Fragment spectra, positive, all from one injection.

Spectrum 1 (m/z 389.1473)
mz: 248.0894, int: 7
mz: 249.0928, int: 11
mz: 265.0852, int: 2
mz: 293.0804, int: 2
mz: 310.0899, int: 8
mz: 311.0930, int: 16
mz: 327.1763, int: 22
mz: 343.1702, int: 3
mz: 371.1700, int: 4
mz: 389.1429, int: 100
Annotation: Not annotated. Retention time: 13.1 min.

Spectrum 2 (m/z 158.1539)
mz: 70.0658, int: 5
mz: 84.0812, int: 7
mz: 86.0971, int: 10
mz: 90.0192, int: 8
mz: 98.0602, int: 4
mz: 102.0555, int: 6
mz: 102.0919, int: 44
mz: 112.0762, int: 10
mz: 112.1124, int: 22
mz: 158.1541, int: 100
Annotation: Ion C9H20NO+, likely [M+H]+ of C9H19NO; structure open. (p = 0.94). Retention time: 13.2 min.
Candidates for C9H19NO [M+H]+, with the chance of each: N,N-dibutylformamide, CCCCN(C=O)CCCC: 11%; N-(2-methylpropyl)pentanamide, CCCCC(=O)NCC(C)C: 4%; something else: 85%
Annotated peaks: 158.1541 C9H20NO+ (precursor); 112.1124 C7H14N+; 102.0919 C5H12NO+; 86.0971 C5H12N+; 84.0812 C5H10N+; 70.0658 C4H8N+

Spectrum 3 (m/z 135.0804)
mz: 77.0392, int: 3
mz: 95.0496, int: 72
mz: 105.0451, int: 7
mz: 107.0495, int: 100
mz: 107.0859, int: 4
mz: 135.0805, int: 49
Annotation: The ion is C9H11O+. (p = 1.00). Retention time: 13.2 min.
Annotated peaks: 135.0805 C9H11O+ (precursor); 107.0859 C8H11+; 107.0495 C7H7O+; 95.0496 C6H7O+

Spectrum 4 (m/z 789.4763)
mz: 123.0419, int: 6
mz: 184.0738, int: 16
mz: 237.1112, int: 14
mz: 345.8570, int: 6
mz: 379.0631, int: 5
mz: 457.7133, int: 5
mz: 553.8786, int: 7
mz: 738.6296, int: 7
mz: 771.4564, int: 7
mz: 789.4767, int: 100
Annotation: Unknown. Retention time: 13.3 min.

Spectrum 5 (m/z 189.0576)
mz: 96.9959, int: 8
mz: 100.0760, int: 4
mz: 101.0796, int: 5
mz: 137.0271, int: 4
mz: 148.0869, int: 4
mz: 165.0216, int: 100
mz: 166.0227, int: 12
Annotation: Unknown. Retention time: 13.4 min.

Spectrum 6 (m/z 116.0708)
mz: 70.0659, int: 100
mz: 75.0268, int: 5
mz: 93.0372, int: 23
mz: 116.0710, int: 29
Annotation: Unknown. Retention time: 13.4 min.

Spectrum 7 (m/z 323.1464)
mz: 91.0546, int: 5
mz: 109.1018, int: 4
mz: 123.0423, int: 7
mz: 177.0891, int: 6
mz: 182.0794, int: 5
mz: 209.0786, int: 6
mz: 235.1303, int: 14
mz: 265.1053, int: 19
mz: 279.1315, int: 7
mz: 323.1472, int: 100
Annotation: Ion C15H24NaO6+, likely [M+Na]+ of C15H24O6; structure open. (p = 0.93). Retention time: 13.4 min.
Annotated peaks: 323.1472 C15H24NaO6+ (precursor); 265.1053 C12H18NaO5+; 235.1303 C12H20NaO3+; 209.0786 C9H14NaO4+; 177.0891 C9H14NaO2+; 123.0423 C5H8NaO2+; 109.1018 C8H13+; 91.0546 C7H7+

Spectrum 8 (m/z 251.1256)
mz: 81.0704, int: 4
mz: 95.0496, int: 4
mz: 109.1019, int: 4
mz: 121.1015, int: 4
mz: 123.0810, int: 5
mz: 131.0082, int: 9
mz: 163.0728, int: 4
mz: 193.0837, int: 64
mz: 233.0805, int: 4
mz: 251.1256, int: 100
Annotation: The ion is C12H20NaO4+. (p = 0.96). Retention time: 13.5 min.
Annotated peaks: 251.1256 C12H20NaO4+ (precursor); 193.0837 C9H14NaO3+; 163.0728 C8H12NaO2+; 123.0810 C8H11O+; 121.1015 C9H13+; 109.1019 C8H13+; 95.0496 C6H7O+; 81.0704 C6H9+

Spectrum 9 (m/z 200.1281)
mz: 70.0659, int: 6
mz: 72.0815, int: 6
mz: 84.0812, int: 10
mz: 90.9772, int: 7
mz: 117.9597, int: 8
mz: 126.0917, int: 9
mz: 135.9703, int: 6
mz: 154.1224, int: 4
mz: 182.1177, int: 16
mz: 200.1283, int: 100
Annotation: The ion is C10H18NO3+. (p = 0.97). Retention time: 13.5 min.
Annotated peaks: 200.1283 C10H18NO3+ (precursor); 182.1177 C10H16NO2+; 154.1224 C9H16NO+; 126.0917 C7H12NO+; 84.0812 C5H10N+; 72.0815 C4H10N+; 70.0659 C4H8N+

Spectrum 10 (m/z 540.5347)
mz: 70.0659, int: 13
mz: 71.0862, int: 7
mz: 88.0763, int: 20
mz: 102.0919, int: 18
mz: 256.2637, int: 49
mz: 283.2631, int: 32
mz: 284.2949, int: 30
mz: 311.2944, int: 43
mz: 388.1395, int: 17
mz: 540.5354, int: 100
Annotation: The ion is C34H70NO3+. (p = 0.99). Retention time: 13.5 min.
Annotated peaks: 540.5354 C34H70NO3+ (precursor); 311.2944 C20H39O2+; 284.2949 C18H38NO+; 283.2631 C18H35O2+; 256.2637 C16H34NO+; 102.0919 C5H12NO+; 88.0763 C4H10NO+; 71.0862 C5H11+; 70.0659 C4H8N+

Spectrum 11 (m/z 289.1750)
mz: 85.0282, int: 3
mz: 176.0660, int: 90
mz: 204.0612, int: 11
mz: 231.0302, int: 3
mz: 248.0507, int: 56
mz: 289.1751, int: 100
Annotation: No confident match or formula. Retention time: 13.6 min.

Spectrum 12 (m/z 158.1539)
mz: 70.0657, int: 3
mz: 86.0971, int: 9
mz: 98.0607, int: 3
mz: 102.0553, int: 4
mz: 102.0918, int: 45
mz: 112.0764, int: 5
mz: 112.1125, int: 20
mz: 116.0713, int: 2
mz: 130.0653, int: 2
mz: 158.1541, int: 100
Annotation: Ion C9H20NO+, likely [M+H]+ of C9H19NO; structure open. (p = 0.94). Retention time: 13.6 min.
Candidates for C9H19NO [M+H]+, with the chance of each: N,N-dibutylformamide, CCCCN(C=O)CCCC: 12%; N-(2-methylpropyl)pentanamide, CCCCC(=O)NCC(C)C: 4%; something else: 84%
Annotated peaks: 158.1541 C9H20NO+ (precursor); 112.1125 C7H14N+; 102.0918 C5H12NO+; 86.0971 C5H12N+; 70.0657 C4H8N+

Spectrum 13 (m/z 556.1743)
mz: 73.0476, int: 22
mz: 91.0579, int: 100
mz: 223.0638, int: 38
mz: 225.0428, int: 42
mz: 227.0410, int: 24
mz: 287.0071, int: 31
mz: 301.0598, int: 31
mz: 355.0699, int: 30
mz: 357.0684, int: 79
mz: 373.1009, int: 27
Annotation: No annotation. Retention time: 13.8 min.

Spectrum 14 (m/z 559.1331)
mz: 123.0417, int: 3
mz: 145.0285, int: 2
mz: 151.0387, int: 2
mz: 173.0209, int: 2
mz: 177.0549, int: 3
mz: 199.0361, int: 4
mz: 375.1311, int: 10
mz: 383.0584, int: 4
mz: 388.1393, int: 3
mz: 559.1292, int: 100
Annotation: No annotation. Retention time: 13.9 min.

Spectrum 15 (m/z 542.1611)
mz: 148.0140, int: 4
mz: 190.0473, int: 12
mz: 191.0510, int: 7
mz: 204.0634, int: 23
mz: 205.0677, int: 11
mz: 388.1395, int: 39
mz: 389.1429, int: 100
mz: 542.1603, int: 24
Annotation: No annotation. Retention time: 13.9 min.

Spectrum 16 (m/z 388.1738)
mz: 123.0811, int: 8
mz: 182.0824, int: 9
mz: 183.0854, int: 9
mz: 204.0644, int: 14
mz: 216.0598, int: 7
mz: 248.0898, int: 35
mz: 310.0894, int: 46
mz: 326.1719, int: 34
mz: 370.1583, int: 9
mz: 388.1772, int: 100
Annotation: Not annotated. Retention time: 14.0 min.

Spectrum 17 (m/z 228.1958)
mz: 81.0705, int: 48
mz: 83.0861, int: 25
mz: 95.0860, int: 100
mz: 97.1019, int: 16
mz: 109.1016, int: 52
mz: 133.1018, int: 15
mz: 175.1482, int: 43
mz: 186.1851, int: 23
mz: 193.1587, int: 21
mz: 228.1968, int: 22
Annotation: The ion is C13H26NO2+. (p = 1.00). Retention time: 14.1 min.
Annotated peaks: 228.1968 C13H26NO2+ (precursor); 193.1587 C13H21O+; 186.1851 C11H24NO+; 175.1482 C13H19+; 133.1018 C10H13+; 109.1016 C8H13+; 97.1019 C7H13+; 95.0860 C7H11+; 83.0861 C6H11+; 81.0705 C6H9+

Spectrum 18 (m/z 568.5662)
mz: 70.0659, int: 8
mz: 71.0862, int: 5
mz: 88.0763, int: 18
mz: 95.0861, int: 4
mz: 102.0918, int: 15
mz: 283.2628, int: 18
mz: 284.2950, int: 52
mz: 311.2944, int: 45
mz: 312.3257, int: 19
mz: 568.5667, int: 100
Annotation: The ion is C36H74NO3+. (p = 0.99). Retention time: 14.1 min.
Annotated peaks: 568.5667 C36H74NO3+ (precursor); 312.3257 C20H42NO+; 311.2944 C20H39O2+; 284.2950 C18H38NO+; 283.2628 C18H35O2+; 95.0861 C7H11+; 71.0862 C5H11+

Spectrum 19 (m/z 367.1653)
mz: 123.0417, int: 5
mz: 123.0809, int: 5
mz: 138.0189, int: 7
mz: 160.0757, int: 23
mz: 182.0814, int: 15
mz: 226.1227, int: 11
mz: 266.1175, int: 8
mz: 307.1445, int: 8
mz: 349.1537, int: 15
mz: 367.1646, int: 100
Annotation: The ion is C21H23N2O4+. (p = 1.00). Retention time: 14.2 min.
Annotated peaks: 367.1646 C21H23N2O4+ (precursor); 307.1445 C19H19N2O2+; 266.1175 C17H16NO2+; 226.1227 C15H16NO+; 182.0814 C9H12NO3+; 160.0757 C10H10NO+; 138.0189 C6H4NO3+; 123.0809 C8H11O+

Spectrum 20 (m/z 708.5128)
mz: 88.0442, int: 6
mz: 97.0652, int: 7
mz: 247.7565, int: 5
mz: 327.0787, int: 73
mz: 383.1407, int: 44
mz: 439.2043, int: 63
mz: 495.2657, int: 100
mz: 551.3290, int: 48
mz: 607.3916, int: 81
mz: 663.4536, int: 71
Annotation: Not annotated. Retention time: 14.2 min.

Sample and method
Sample origin: Streptomyces cattleya
Mass spectrometer: Q Exactive
Study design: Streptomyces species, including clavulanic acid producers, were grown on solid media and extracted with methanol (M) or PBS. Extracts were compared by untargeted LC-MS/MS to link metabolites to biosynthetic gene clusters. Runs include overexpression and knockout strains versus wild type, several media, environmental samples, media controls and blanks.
Extract: PBS
Medium: R5A
Genotype: wild type
Study: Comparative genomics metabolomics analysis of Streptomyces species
